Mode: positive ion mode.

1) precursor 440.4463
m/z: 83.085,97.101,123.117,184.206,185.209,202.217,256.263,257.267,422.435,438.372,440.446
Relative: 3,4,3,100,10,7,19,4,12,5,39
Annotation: Ion C28H58NO2+, likely [M+H]+ of C28H57NO2; structure open. (p = 0.95). Eluted at 20.0 min.
Annotated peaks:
- 440.446: C28H58NO2+ (precursor)
- 422.435: C28H56NO+ (H2O lost)
- 256.263: C16H34NO+
- 202.217: C12H28NO+
- 184.206: C12H26N+
- 97.101: C7H13+

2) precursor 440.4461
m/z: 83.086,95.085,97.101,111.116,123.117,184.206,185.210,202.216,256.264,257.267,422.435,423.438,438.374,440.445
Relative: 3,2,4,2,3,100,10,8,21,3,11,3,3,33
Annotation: Ion C28H58NO2+, likely [M+H]+ of C28H57NO2; structure open. (p = 0.94). Eluted at 20.0 min.
Annotated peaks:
- 440.445: C28H58NO2+ (precursor)
- 422.435: C28H56NO+ (H2O lost)
- 256.264: C16H34NO+
- 202.216: C12H28NO+
- 184.206: C12H26N+

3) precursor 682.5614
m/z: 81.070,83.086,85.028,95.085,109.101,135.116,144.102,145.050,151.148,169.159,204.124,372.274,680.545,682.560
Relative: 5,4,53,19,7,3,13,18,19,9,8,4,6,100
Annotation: Level 4: C40H75NO7 | [M+H]+. Eluted at 20.0 min.
Annotated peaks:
- 682.560: C40H76NO7+ (precursor)
- 372.274: C20H38NO5+
- 204.124: C9H18NO4+
- 169.159: C11H21O+
- 151.148: C11H19+
- 145.050: C6H9O4+
- 144.102: C7H14NO2+
- 135.116: C10H15+
- 109.101: C8H13+
- 95.085: C7H11+
- 85.028: C4H5O2+
- 83.086: C6H11+
- 81.070: C6H9+

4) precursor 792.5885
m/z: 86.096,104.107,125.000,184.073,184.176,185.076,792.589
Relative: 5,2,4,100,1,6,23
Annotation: ether phosphatidylcholine; PC O-38:6; C46H82NO7P; [M+H]+. Only the total of carbons and double bonds is known. Eluted at 20.1 min.
Annotated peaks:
- 792.589: C46H83NO7P+ (precursor)
- 86.096: C5H12N+

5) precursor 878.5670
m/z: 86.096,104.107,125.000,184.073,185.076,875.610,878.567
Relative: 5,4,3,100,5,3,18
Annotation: Level 3: PC 44:12 | C52H80NO8P | [M+H]+. Eluted at 20.1 min.
Annotated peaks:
- 878.567: C52H81NO8P+ (precursor)
- 86.096: C5H12N+

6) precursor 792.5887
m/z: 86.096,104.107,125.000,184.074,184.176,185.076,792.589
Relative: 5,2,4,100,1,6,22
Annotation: [M+H]+ of PC O-38:6, C46H82NO7P (rule-based lipid annotation). Eluted at 20.1 min.
Annotated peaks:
- 792.589: C46H83NO7P+ (precursor)
- 86.096: C5H12N+

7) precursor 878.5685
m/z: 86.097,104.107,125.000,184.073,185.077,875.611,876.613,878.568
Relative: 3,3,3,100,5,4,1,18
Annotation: Level 3: PC 44:12 | C52H80NO8P | [M+H]+. Sum composition; the individual chains are not resolved. Eluted at 20.1 min.

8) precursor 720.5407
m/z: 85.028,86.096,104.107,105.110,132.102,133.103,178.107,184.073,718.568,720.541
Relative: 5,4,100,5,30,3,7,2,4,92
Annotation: Ion C42H74NO8+, likely [M+H]+ of C42H73NO8; structure open. Class: Glycerolipids. (p = 0.98). Eluted at 20.1 min.
Annotated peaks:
- 720.541: C42H74NO8+ (precursor)
- 178.107: C7H16NO4+
- 132.102: C6H14NO2+
- 104.107: C5H14NO+
- 86.096: C5H12N+
- 85.028: C4H5O2+

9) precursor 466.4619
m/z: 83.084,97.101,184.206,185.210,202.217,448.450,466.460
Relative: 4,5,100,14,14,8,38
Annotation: Ion formula C30H60NO2+; adduct and structure open. Class: Fatty Acyls. (p = 0.99). Eluted at 20.2 min.
Annotated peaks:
- 466.460: C30H60NO2+ (precursor)
- 448.450: C30H58NO+ (H2O lost)
- 202.217: C12H28NO+
- 184.206: C12H26N+
- 97.101: C7H13+
- 83.084: C6H11+

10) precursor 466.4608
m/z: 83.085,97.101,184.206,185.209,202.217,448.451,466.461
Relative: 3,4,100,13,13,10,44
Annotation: Ion formula C30H60NO2+; adduct and structure open. Class: Fatty Acyls. (p = 0.99). Eluted at 20.2 min.
Annotated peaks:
- 466.461: C30H60NO2+ (precursor)
- 448.451: C30H58NO+ (H2O lost)
- 202.217: C12H28NO+
- 184.206: C12H26N+
- 97.101: C7H13+

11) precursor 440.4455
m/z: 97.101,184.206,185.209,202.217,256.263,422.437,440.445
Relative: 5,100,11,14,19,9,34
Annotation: Ion C28H58NO2+, likely [M+H]+ of C28H57NO2; structure open. (p = 0.95). Eluted at 20.2 min.
Annotated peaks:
- 440.445: C28H58NO2+ (precursor)
- 422.437: C28H56NO+ (H2O lost)
- 256.263: C16H34NO+
- 202.217: C12H28NO+
- 184.206: C12H26N+
- 97.101: C7H13+

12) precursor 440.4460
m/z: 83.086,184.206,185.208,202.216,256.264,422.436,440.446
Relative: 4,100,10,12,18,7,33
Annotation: Ion C28H58NO2+, likely [M+H]+ of C28H57NO2; structure open. (p = 0.95). Eluted at 20.2 min.
Annotated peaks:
- 440.446: C28H58NO2+ (precursor)
- 422.436: C28H56NO+ (H2O lost)
- 256.264: C16H34NO+
- 202.216: C12H28NO+
- 184.206: C12H26N+

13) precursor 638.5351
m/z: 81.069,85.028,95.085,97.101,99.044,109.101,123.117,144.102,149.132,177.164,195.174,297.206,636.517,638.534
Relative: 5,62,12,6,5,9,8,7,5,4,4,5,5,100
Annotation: Best ion formula, uncertain: C38H72NO6+. (p = 0.57). Eluted at 20.3 min.
Annotated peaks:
- 638.534: C38H72NO6+ (precursor)
- 297.206: C17H29O4+
- 195.174: C13H23O+
- 177.164: C13H21+
- 149.132: C11H17+
- 144.102: C7H14NO2+
- 123.117: C9H15+
- 109.101: C8H13+
- 99.044: C5H7O2+
- 97.101: C7H13+
- 95.085: C7H11+
- 85.028: C4H5O2+
- 81.069: C6H9+

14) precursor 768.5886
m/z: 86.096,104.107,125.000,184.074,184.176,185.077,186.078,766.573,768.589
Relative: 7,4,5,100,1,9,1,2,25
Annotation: ether phosphatidylcholine; PC O-36:4; C44H82NO7P; [M+H]+. Sum composition; the individual chains are not resolved. Eluted at 20.3 min.
Annotated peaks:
- 768.589: C44H83NO7P+ (precursor)
- 125.000: C2H6O4P+
- 104.107: C5H14NO+
- 86.096: C5H12N+

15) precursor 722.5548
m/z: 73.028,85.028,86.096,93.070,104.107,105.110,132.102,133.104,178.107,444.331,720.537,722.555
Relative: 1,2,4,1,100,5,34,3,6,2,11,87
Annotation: Ion C42H76NO8+, likely [M+H]+ of C42H75NO8; structure open. Class: Glycerolipids. (p = 0.98). Eluted at 20.3 min.
Annotated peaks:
- 722.555: C42H76NO8+ (precursor)
- 178.107: C7H16NO4+
- 132.102: C6H14NO2+
- 104.107: C5H14NO+

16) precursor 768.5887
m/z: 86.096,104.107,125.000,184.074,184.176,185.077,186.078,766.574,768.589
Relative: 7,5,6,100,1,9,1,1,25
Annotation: Level 3: PC O-36:4 | C44H82NO7P | [M+H]+. Eluted at 20.3 min.
Annotated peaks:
- 768.589: C44H83NO7P+ (precursor)
- 125.000: C2H6O4P+
- 104.107: C5H14NO+
- 86.096: C5H12N+

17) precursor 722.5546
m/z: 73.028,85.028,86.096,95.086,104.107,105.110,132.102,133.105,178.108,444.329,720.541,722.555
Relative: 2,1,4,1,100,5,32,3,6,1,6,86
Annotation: Ion C42H76NO8+, likely [M+H]+ of C42H75NO8; structure open. (p = 0.98). Eluted at 20.3 min.
Annotated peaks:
- 722.555: C42H76NO8+ (precursor)
- 178.108: C7H16NO4+
- 132.102: C6H14NO2+
- 104.107: C5H14NO+
- 86.096: C5H12N+

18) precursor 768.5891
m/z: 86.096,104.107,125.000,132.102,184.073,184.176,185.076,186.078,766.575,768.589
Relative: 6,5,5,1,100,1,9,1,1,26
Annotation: ether phosphatidylcholine; PC O-36:4; C44H82NO7P; [M+H]+. Eluted at 20.3 min.
Annotated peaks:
- 768.589: C44H83NO7P+ (precursor)
- 125.000: C2H6O4P+
- 104.107: C5H14NO+
- 86.096: C5H12N+

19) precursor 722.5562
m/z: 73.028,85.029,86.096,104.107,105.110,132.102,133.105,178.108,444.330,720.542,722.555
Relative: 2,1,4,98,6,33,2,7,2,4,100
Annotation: Ion C42H76NO8+, likely [M+H]+ of C42H75NO8; structure open. Class: Glycerolipids. (p = 0.98). Eluted at 20.3 min.
Annotated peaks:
- 722.555: C42H76NO8+ (precursor)
- 178.108: C7H16NO4+
- 132.102: C6H14NO2+
- 104.107: C5H14NO+

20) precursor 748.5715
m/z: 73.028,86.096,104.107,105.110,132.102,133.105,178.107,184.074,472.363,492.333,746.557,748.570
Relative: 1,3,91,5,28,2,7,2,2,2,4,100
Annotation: Best ion formula, uncertain: C44H78NO8+. Eluted at 20.4 min.
Annotated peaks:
- 748.570: C44H78NO8+ (precursor)
- 178.107: C7H16NO4+
- 132.102: C6H14NO2+
- 104.107: C5H14NO+

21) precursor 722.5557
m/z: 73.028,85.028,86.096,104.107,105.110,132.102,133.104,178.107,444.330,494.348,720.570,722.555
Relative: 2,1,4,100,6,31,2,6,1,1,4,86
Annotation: Ion C42H76NO8+, likely [M+H]+ of C42H75NO8; structure open. Class: Glycerolipids. (p = 0.98). Eluted at 20.4 min.
Annotated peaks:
- 722.555: C42H76NO8+ (precursor)
- 178.107: C7H16NO4+
- 132.102: C6H14NO2+
- 104.107: C5H14NO+

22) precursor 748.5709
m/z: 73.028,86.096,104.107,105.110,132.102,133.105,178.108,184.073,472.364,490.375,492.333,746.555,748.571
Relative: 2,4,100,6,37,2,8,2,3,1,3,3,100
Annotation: Best ion formula, uncertain: C44H78NO8+. Eluted at 20.4 min.
Annotated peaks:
- 748.571: C44H78NO8+ (precursor)
- 178.108: C7H16NO4+
- 132.102: C6H14NO2+
- 104.107: C5H14NO+
- 86.096: C5H12N+

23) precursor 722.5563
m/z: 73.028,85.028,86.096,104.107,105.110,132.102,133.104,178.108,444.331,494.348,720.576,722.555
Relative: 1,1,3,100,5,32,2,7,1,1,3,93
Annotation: Ion C42H76NO8+, likely [M+H]+ of C42H75NO8; structure open. (p = 0.98). Eluted at 20.4 min.
Annotated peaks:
- 722.555: C42H76NO8+ (precursor)
- 178.108: C7H16NO4+
- 132.102: C6H14NO2+
- 104.107: C5H14NO+

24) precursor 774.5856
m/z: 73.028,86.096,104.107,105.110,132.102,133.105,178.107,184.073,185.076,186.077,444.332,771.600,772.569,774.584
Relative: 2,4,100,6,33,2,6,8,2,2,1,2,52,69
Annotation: Best ion formula, uncertain: C46H80NO8+. Eluted at 20.6 min.
Annotated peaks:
- 774.584: C46H80NO8+ (precursor)
- 178.107: C7H16NO4+
- 132.102: C6H14NO2+
- 104.107: C5H14NO+

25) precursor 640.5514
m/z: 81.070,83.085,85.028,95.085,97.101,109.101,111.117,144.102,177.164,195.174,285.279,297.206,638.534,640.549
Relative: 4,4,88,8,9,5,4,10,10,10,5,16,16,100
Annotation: Formula only (level 4): ion C38H74NO6+; adduct uncertain. Eluted at 20.6 min.
Annotated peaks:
- 640.549: C38H74NO6+ (precursor)
- 297.206: C17H29O4+
- 285.279: C18H37O2+
- 195.174: C13H23O+
- 177.164: C13H21+
- 111.117: C8H15+
- 109.101: C8H13+
- 97.101: C7H13+
- 95.085: C7H11+
- 85.028: C4H5O2+
- 83.085: C6H11+
- 81.070: C6H9+

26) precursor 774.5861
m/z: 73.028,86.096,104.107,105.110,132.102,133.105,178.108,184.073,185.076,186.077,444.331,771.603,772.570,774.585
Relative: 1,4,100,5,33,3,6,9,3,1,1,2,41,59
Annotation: Best ion formula, uncertain: C46H80NO8+. Eluted at 20.6 min.
Annotated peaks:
- 774.585: C46H80NO8+ (precursor)
- 178.108: C7H16NO4+
- 132.102: C6H14NO2+
- 104.107: C5H14NO+
- 86.096: C5H12N+

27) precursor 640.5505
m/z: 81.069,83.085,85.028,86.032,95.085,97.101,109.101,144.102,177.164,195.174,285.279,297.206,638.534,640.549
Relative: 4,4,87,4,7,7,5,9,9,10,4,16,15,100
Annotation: Precursor ion composition C38H74NO6+; no structure assigned. Eluted at 20.6 min.
Annotated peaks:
- 640.549: C38H74NO6+ (precursor)
- 297.206: C17H29O4+
- 285.279: C18H37O2+
- 195.174: C13H23O+
- 177.164: C13H21+
- 109.101: C8H13+
- 97.101: C7H13+
- 95.085: C7H11+
- 85.028: C4H5O2+
- 83.085: C6H11+
- 81.069: C6H9+

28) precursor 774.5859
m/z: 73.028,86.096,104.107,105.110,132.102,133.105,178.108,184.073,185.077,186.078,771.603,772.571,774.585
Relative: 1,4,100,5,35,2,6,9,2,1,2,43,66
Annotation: Best ion formula, uncertain: C46H80NO8+. Eluted at 20.6 min.
Annotated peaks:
- 774.585: C46H80NO8+ (precursor)
- 178.108: C7H16NO4+
- 132.102: C6H14NO2+
- 104.107: C5H14NO+

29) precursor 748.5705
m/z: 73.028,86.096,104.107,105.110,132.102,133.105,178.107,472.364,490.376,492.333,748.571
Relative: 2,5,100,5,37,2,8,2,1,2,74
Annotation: Best ion formula, uncertain: C44H78NO8+. Eluted at 20.6 min.
Annotated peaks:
- 178.107: C7H16NO4+
- 132.102: C6H14NO2+
- 104.107: C5H14NO+
- 86.096: C5H12N+

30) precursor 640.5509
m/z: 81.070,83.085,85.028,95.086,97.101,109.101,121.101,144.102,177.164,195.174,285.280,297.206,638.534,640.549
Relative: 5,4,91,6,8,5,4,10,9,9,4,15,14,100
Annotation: Level 4: C38H74NO6+. Eluted at 20.6 min.
Annotated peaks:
- 640.549: C38H74NO6+ (precursor)
- 297.206: C17H29O4+
- 285.280: C18H37O2+
- 195.174: C13H23O+
- 177.164: C13H21+
- 121.101: C9H13+
- 109.101: C8H13+
- 97.101: C7H13+
- 95.086: C7H11+
- 85.028: C4H5O2+
- 83.085: C6H11+
- 81.070: C6H9+

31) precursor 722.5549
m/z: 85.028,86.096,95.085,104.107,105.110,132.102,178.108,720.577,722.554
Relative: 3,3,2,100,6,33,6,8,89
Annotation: Ion C42H76NO8+, likely [M+H]+ of C42H75NO8; structure open. Class: Glycerolipids. (p = 0.98). Eluted at 20.6 min.
Annotated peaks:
- 722.554: C42H76NO8+ (precursor)
- 178.108: C7H16NO4+
- 132.102: C6H14NO2+
- 104.107: C5H14NO+

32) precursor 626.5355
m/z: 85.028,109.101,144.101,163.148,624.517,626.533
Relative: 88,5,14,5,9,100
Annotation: Formula only (level 4): ion C37H72NO6+; adduct uncertain. Eluted at 20.6 min.
Annotated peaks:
- 626.533: C37H72NO6+ (precursor)
- 163.148: C12H19+
- 109.101: C8H13+
- 85.028: C4H5O2+

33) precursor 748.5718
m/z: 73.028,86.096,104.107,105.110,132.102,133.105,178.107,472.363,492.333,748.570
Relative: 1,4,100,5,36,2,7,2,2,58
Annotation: Best ion formula, uncertain: C44H78NO8+. Eluted at 20.6 min.
Annotated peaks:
- 748.570: C44H78NO8+ (precursor)
- 178.107: C7H16NO4+
- 132.102: C6H14NO2+
- 104.107: C5H14NO+

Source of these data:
Source: Orbicella faveolata
MS platform: impact II
Preparation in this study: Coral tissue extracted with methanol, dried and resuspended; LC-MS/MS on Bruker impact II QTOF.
Material: coral tissue extract
Time: Winter
Data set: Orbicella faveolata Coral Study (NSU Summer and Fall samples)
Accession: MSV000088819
